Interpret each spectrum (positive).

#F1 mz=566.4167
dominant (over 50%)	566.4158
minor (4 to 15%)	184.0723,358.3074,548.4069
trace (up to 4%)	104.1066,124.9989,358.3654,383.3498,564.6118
Main product ions: 548.4069 C29H59NO6P+, 383.3498 C24H47O3+, 184.0723 C5H15NO4P+, 124.9989 C2H6O4P+, 104.1066 C5H14NO+. lysophosphatidylcholine; LPC 21:0; C29H60NO7P; [M+H]+. Eluted at 232 s.

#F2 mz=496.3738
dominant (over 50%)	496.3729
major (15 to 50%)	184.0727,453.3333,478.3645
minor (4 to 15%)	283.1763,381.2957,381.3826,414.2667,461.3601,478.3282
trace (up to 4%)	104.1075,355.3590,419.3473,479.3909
Peaks explained: 478.3645 C25H53NO5P+, 184.0727 C5H15NO4P+. Ion formula C25H55NO6P+; adduct and structure open. Class: Glycerophospholipids. Estimated probability 0.92. Eluted at 237 s.

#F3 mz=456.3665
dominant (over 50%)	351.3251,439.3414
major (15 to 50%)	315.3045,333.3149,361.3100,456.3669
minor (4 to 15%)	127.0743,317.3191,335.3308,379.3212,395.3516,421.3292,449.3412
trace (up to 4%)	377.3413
Ion formula C26H50NO5+; adduct and structure open. Class: Fatty Acyls. Estimated probability 0.99. Eluted at 241 s.

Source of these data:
Organism or sample type: Mus musculus
Sample metadata: treatment: maternal Western diet plus BPA; time: 10 months; material: plasma
Project: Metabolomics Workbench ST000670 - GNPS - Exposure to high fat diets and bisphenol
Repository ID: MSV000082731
